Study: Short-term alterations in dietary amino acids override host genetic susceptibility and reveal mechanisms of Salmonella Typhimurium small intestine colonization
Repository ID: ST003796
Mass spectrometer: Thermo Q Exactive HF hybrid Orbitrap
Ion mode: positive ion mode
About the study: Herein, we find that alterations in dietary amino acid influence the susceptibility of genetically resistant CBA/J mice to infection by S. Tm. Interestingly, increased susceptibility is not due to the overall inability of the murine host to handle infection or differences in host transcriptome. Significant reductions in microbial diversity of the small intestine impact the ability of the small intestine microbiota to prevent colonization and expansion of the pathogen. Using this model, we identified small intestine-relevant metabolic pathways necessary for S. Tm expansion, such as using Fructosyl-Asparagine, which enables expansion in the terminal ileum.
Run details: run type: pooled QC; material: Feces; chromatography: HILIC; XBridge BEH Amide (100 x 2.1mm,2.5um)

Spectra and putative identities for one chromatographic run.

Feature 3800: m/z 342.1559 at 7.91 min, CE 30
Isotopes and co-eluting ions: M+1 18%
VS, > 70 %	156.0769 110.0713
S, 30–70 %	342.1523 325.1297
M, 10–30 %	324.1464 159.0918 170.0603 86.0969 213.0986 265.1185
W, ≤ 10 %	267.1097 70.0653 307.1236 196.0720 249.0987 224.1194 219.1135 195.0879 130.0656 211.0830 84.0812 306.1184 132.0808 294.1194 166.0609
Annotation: No confident match or formula.

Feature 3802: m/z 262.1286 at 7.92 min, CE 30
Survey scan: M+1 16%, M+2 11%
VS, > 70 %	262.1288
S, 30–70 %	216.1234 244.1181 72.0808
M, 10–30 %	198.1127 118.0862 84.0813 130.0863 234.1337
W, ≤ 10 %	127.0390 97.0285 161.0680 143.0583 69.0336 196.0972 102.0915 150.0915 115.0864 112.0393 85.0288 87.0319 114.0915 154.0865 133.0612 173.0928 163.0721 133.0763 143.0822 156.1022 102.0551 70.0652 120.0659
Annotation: Ion formula C11H20NO6+; adduct and structure open. Estimated probability 1.00.
Assigned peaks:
- 69.0336 = C4H5O+
- 72.0808 = C4H10N+
- 84.0813 = C5H10N+
- 85.0288 = C4H5O2+
- 97.0285 = C5H5O2+
- 102.0915 = C5H12NO+
- 112.0393 = C5H6NO2+
- 114.0915 = C6H12NO+
- 118.0862 = C5H12NO2+
- 127.0390 = C6H7O3+
- 130.0863 = C6H12NO2+
- 150.0915 = C9H12NO+
- 154.0865 = C8H12NO2+
- 196.0972 = C10H14NO3+ (CH6O3 lost)
- 198.1127 = C10H16NO3+ (CH2O2 + H2O lost)
- 216.1234 = C10H18NO4+ (CH2O2 lost)
- 234.1337 = C10H20NO5+ (CO lost)
- 244.1181 = C11H18NO5+ (H2O lost)
- 262.1288 = C11H20NO6+ (precursor)

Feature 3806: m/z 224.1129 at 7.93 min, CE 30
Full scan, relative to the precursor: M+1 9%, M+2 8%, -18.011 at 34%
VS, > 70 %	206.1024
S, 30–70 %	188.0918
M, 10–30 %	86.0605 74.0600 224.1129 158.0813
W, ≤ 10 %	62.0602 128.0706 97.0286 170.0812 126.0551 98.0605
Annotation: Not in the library, but it fragments like a known compound (CC(NC(C=O)C(O)C(O)C(O)CO)C(O)O) offset by -30.0106 = -CH2O. Formula C8H17NO6, [M+H]+.
Assigned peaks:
- 62.0602 = C2H8NO+
- 74.0600 = C3H8NO+
- 86.0605 = C4H8NO+
- 97.0286 = C5H5O2+
- 98.0605 = C5H8NO+
- 126.0551 = C6H8NO2+ (C2H10O4 lost)
- 128.0706 = C6H10NO2+ (C2H8O4 lost)
- 158.0813 = C7H12NO3+ (CH6O3 lost)
- 170.0812 = C8H12NO3+ (3 H2O lost)
- 188.0918 = C8H14NO4+ (2 H2O lost)
- 206.1024 = C8H16NO5+ (H2O lost)
- 224.1129 = C8H18NO6+ (precursor)

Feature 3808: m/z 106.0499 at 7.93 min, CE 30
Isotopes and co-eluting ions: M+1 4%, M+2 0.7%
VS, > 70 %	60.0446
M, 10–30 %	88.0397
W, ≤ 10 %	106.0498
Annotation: SERINE, NC(CO)C(=O)O; C3H7NO3, [M+H]+. No standard was run. Estimated probability 0.92.
Possible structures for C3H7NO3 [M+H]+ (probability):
- SERINE, NC(CO)C(=O)O: 0.92
- none of these: 0.08
Assigned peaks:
- 60.0446 = C2H6NO+ (CH2O2 lost)
- 88.0397 = C3H6NO2+ (H2O lost)
- 106.0498 = C3H8NO3+ (precursor)

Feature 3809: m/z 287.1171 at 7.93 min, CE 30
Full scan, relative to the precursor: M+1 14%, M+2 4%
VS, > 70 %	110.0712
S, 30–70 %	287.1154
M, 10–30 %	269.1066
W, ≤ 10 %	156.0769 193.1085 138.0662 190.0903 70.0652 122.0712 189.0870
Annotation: Likely formula C11H18N4O3S ([M+H]+, ion C11H19N4O3S+). Estimated probability 0.96.
Possible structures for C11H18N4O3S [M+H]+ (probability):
- Histidylmethionine, CSCCC(NC(=O)C(N)Cc1c[nH]cn1)C(=O)O: 0.30
- methionylhistidine, CSCCC(N)C(=O)NC(Cc1cnc[nH]1)C(=O)O: 0.05
- none of these: 0.65
Assigned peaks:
- 70.0652 = C4H8N+
- 110.0712 = C5H8N3+
- 122.0712 = C6H8N3+
- 138.0662 = C6H8N3O+
- 156.0769 = C6H10N3O2+
- 190.0903 = C8H16NO2S+ (C3H3N3O lost)
- 193.1085 = C9H13N4O+ (C2H6O2S lost)
- 269.1066 = C11H17N4O2S+ (H2O lost)
- 287.1154 = C11H19N4O3S+ (precursor)

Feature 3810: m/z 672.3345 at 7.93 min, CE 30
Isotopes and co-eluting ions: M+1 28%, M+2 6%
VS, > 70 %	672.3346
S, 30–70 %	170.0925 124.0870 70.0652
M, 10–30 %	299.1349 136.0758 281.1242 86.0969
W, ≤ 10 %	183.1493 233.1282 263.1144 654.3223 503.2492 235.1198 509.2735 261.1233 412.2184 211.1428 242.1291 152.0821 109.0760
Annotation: Likely formula C32H45N7O9 ([M+H]+, ion C32H46N7O9+). Estimated probability 0.97.
Assigned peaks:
- 70.0652 = C4H8N+
- 86.0969 = C5H12N+
- 124.0870 = C6H10N3+
- 136.0758 = C8H10NO+
- 152.0821 = C7H10N3O+
- 170.0925 = C7H12N3O2+
- 183.1493 = C10H19N2O+
- 233.1282 = C13H17N2O2+
- 235.1198 = C11H15N4O2+
- 242.1291 = C14H16N3O+
- 261.1233 = C14H17N2O3+
- 263.1144 = C12H15N4O3+
- 299.1349 = C12H19N4O5+
- 412.2184 = C18H30N5O6+
- 672.3346 = C32H46N7O9+ (precursor)

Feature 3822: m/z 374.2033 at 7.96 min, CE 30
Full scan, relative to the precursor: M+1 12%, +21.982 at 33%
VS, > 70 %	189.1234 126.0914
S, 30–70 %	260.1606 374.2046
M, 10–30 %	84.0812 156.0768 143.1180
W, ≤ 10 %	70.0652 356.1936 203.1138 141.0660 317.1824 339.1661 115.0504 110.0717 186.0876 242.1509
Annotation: Likely formula C15H27N5O6 ([M+H]+, ion C15H28N5O6+). Estimated probability 1.00.
Assigned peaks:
- 70.0652 = C4H8N+
- 84.0812 = C5H10N+
- 110.0717 = C5H8N3+
- 115.0504 = C4H7N2O2+
- 126.0914 = C7H12NO+
- 141.0660 = C6H9N2O2+
- 143.1180 = C7H15N2O+
- 156.0768 = C6H10N3O2+
- 186.0876 = C7H12N3O3+
- 189.1234 = C8H17N2O3+
- 203.1138 = C7H15N4O3+
- 260.1606 = C11H22N3O4+
- 317.1824 = C13H25N4O5+ (C2H3NO lost)
- 339.1661 = C15H23N4O5+ (H2O + NH3 lost)
- 356.1936 = C15H26N5O5+ (H2O lost)
- 374.2046 = C15H28N5O6+ (precursor)

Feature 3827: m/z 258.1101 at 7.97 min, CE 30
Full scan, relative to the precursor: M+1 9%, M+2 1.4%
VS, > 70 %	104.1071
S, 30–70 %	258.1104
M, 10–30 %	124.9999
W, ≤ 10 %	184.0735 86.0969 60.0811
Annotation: [M+H]+ of Glycero-3-phosphocholine (C8H20NO6P); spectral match. C[N+](C)(C)CCOP(=O)([O-])OCC(O)CO.
Assigned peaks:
- 60.0811 = C3H10N+
- 86.0969 = C5H12N+
- 104.1071 = C5H14NO+
- 124.9999 = C2H6O4P+
- 184.0735 = C5H15NO4P+ (C3H6O2 lost)
- 258.1104 = C8H21NO6P+ (precursor)

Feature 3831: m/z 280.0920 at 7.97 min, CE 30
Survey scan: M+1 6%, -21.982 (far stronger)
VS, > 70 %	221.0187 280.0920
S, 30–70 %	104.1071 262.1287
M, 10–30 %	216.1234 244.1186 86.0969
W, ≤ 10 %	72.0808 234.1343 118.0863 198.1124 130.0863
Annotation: Glycero-3-phosphocholine, C[N+](C)(C)CCOP(=O)([O-])OCC(O)CO; C8H20NO6P, [M+Na]+. No standard was run. Class: Glycerophospholipids. Estimated probability 0.94.
Possible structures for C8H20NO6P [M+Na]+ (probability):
- Glycero-3-phosphocholine, C[N+](C)(C)CCOP(=O)([O-])OCC(O)CO: 0.94
- none of these: 0.06
Assigned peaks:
- 72.0808 = C4H10N+
- 86.0969 = C5H12N+
- 104.1071 = C5H14NO+ choline
- 118.0863 = C5H12NO2+
- 130.0863 = C6H12NO2+
- 221.0187 = C5H11NaO6P+ (piece *CCOP(=O)([O-])OCC(O)CO)
- 280.0920 = C8H20NNaO6P+ (precursor)

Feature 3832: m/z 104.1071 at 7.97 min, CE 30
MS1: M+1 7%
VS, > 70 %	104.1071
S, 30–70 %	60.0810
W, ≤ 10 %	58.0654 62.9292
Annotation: Ion formula C5H14NO+; adduct and structure open. May be an in-source fragment. Estimated probability 1.00.
Assigned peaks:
- 58.0654 = C3H8N+ (C2H6O lost)
- 60.0810 = C3H10N+ (C2H4O lost)
- 104.1071 = C5H14NO+ (precursor)

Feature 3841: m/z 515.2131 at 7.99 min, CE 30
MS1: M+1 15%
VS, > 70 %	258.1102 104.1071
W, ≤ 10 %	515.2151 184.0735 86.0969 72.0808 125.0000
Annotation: Ion formula C16H41N2O12P2+; adduct and structure open. Estimated probability 0.96.
Assigned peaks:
- 72.0808 = C4H10N+
- 86.0969 = C5H12N+
- 104.1071 = C5H14NO+
- 125.0000 = C2H6O4P+
- 184.0735 = C5H15NO4P+
- 258.1102 = C8H21NO6P+
- 515.2151 = C16H41N2O12P2+ (precursor)

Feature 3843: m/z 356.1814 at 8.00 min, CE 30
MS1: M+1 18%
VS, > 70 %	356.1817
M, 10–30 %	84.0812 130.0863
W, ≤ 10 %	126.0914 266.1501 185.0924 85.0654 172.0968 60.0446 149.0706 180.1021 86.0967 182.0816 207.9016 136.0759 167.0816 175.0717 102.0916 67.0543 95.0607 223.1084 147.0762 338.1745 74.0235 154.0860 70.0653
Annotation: Ion C16H26N3O6+; neutral C16H25N3O6, RDBE 6; structure open.
Assigned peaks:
- 60.0446 = C2H6NO+
- 67.0543 = C5H7+
- 84.0812 = C5H10N+
- 85.0654 = C5H9O+
- 86.0967 = C5H12N+
- 95.0607 = C5H7N2+
- 102.0916 = C5H12NO+
- 126.0914 = C7H12NO+
- 130.0863 = C6H12NO2+
- 136.0759 = C8H10NO+
- 147.0762 = C5H11N2O3+
- 149.0706 = C8H9N2O+
- 167.0816 = C8H11N2O2+
- 172.0968 = C8H14NO3+
- 175.0717 = C6H11N2O4+
- 180.1021 = C10H14NO2+
- 182.0816 = C9H12NO3+
- 185.0924 = C8H13N2O3+
- 223.1084 = C11H15N2O3+
- 266.1501 = C13H20N3O3+ (C3H6O3 lost)
- 356.1817 = C16H26N3O6+ (precursor)
